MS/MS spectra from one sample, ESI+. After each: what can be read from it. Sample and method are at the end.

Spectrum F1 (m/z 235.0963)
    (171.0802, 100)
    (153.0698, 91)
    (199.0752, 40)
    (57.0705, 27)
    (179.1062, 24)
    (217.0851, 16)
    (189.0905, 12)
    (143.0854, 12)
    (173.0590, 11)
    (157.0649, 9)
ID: Ion C13H15O4+, likely [M+H]+ of C13H14O4; structure open. (p = 0.97). RT = 178 s.
Annotated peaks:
- 57.0705 C4H9+
- 143.0854 C11H11+ (C2H4O4 lost)
- 153.0698 C12H9+ (CH6O4 lost)
- 157.0649 C11H9O+ (C2H6O3 lost)
- 171.0802 C12H11O+ (CH2O2 + H2O lost)
- 173.0590 C11H9O2+ (C2H6O2 lost)
- 179.1062 C11H15O2+ (C2O2 lost)
- 189.0905 C12H13O2+ (CH2O2 lost)
- 199.0752 C13H11O2+ (2 H2O lost)

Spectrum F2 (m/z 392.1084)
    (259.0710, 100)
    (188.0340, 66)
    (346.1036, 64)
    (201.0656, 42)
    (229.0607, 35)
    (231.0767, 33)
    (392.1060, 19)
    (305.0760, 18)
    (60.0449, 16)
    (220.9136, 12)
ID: Ion C17H18N3O8+, likely [M+H]+ of C17H17N3O8; structure open. Likely class: Carboxylic acids and derivatives. (p = 0.72). RT = 178 s.
Annotated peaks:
- 60.0449 C2H6NO+
- 188.0340 C10H6NO3+
- 201.0656 C11H9N2O2+
- 229.0607 C12H9N2O3+
- 231.0767 C12H11N2O3+
- 259.0710 C13H11N2O4+
- 346.1036 C16H16N3O6+ (CH2O2 lost)
- 392.1060 C17H18N3O8+ precursor

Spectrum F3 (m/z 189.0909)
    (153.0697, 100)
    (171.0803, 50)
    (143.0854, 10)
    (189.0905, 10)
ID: Composition C12H13O2+; not identified further. (p = 0.98). RT = 180 s.
Annotated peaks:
- 143.0854 C11H11+ (CH2O2 lost)
- 153.0697 C12H9+ (2 H2O lost)
- 171.0803 C12H11O+ (H2O lost)
- 189.0905 C12H13O2+ precursor
Chance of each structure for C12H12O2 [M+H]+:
- Butylidenephthalide, CCCC=C1OC(=O)c2ccccc21: 0.17
- spiro[2-benzofuran-3,1'-cyclopentane]-1-one, O=C1OC2(CCCC2)c2ccccc21: 0.06
- 3-(2-Methylpropylidene)-1(3H)-isobenzofuranone, CC(C)C=C1OC(=O)c2ccccc21: 0.05
- none of these: 0.72

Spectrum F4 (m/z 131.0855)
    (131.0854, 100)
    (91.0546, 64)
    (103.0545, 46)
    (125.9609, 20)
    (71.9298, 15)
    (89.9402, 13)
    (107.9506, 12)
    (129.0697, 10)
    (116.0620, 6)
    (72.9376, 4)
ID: Composition C10H11+; not identified further. (p = 1.00). RT = 182 s.
Annotated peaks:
- 91.0546 C7H7+ (C3H4 lost)
- 103.0545 C8H7+ (C2H4 lost)
- 131.0854 C10H11+ precursor

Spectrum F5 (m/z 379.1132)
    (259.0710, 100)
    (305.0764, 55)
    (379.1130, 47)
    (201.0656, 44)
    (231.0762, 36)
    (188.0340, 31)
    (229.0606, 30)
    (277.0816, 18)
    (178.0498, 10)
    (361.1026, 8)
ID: Ion C17H19N2O8+, likely [M+H]+ of C17H18N2O8; structure open. (p = 0.89). RT = 184 s.
Annotated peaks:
- 178.0498 C9H8NO3+
- 188.0340 C10H6NO3+
- 201.0656 C11H9N2O2+
- 229.0606 C12H9N2O3+
- 231.0762 C12H11N2O3+
- 259.0710 C13H11N2O4+
- 277.0816 C13H13N2O5+
- 305.0764 C14H13N2O6+ (C3H6O2 lost)
- 361.1026 C17H17N2O7+ (H2O lost)
- 379.1130 C17H19N2O8+ precursor

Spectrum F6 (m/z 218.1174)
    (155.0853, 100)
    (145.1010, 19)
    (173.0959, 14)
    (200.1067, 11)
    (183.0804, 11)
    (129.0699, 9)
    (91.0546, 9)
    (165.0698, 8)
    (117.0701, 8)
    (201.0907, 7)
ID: Ion C13H16NO2+, likely [M+H]+ of C13H15NO2; structure open. (p = 0.85). RT = 185 s.
Annotated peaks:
- 91.0546 C7H7+
- 117.0701 C9H9+
- 129.0699 C10H9+ (C3H7NO2 lost)
- 145.1010 C11H13+ (C2H3NO2 lost)
- 155.0853 C12H11+ (CH5NO2 lost)
- 165.0698 C13H9+ (2 H2O + NH3 lost)
- 173.0959 C12H13O+ (CH3NO lost)
- 183.0804 C13H11O+ (H2O + NH3 lost)
- 200.1067 C13H14NO+ (H2O lost)
- 201.0907 C13H13O2+ (NH3 lost)

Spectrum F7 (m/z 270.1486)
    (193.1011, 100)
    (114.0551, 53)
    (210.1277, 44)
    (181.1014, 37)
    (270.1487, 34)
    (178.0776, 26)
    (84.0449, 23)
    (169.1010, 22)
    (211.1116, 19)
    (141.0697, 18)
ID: Composition C17H20NO2+; not identified further. (p = 0.99). RT = 186 s.
Annotated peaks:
- 84.0449 C4H6NO+
- 114.0551 C5H8NO2+
- 141.0697 C11H9+
- 169.1010 C13H13+
- 178.0776 C14H10+•
- 181.1014 C14H13+ (C3H7NO2 lost)
- 193.1011 C15H13+ (C2H7NO2 lost)
- 210.1277 C15H16N+ (C2H4O2 lost)
- 211.1116 C15H15O+ (C2H5NO lost)
- 270.1487 C17H20NO2+ precursor

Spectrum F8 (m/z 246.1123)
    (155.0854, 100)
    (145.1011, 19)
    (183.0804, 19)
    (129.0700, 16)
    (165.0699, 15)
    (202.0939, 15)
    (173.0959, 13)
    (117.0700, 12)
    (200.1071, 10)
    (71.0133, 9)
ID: Composition C14H16NO3+; not identified further. (p = 1.00). RT = 186 s.
Annotated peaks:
- 71.0133 C3H3O2+
- 117.0700 C9H9+
- 129.0700 C10H9+
- 145.1011 C11H13+
- 155.0854 C12H11+ (C2H5NO3 lost)
- 165.0699 C13H9+ (CH7NO3 lost)
- 173.0959 C12H13O+ (C2H3NO2 lost)
- 183.0804 C13H11O+ (CH5NO2 lost)
- 200.1071 C13H14NO+ (CH2O2 lost)

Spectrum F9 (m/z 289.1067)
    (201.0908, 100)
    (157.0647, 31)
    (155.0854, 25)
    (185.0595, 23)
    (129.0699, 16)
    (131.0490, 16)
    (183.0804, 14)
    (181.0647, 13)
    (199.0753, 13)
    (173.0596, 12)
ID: Composition C16H17O5+; not identified further. (p = 0.99). RT = 187 s.
Annotated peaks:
- 129.0699 C10H9+
- 131.0490 C9H7O+
- 155.0854 C12H11+
- 157.0647 C11H9O+
- 173.0596 C11H9O2+
- 181.0647 C13H9O+
- 183.0804 C13H11O+
- 185.0595 C12H9O2+
- 199.0753 C13H11O2+ (C3H6O3 lost)
- 201.0908 C13H13O2+ (C3H4O3 lost)

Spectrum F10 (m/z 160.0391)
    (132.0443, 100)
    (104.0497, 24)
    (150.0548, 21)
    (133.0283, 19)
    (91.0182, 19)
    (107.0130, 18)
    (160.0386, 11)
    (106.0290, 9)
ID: Composition C9H6NO2+; not identified further. (p = 0.99). RT = 188 s.
Annotated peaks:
- 104.0497 C7H6N+ (C2O2 lost)
- 106.0290 C6H4NO+ (C3H2O lost)
- 132.0443 C8H6NO+ (CO lost)
- 133.0283 C8H5O2+ (HCN lost)
- 160.0386 C9H6NO2+ precursor

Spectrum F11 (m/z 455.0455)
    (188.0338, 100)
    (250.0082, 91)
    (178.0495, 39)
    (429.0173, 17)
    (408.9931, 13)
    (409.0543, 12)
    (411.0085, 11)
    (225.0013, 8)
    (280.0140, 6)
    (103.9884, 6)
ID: No confident match or formula. RT = 189 s

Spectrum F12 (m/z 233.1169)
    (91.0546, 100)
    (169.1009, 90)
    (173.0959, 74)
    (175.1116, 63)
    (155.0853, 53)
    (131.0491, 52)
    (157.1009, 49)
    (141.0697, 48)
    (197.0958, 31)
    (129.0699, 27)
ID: Composition C14H17O3+; not identified further. (p = 1.00). RT = 190 s.
Annotated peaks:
- 91.0546 C7H7+
- 129.0699 C10H9+
- 131.0491 C9H7O+
- 141.0697 C11H9+ (C3H8O3 lost)
- 155.0853 C12H11+ (C2H6O3 lost)
- 157.1009 C12H13+ (C2H4O3 lost)
- 169.1009 C13H13+ (CH2O2 + H2O lost)
- 173.0959 C12H13O+ (C2H4O2 lost)
- 175.1116 C12H15O+ (C2H2O2 lost)
- 197.0958 C14H13O+ (2 H2O lost)

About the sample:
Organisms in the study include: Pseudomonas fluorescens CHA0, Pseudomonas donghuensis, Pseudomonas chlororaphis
Mass spectrometer: Q Exactive HF
Preparation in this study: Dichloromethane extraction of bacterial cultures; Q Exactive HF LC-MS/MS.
Sample metadata: extract: dichloromethane
Study: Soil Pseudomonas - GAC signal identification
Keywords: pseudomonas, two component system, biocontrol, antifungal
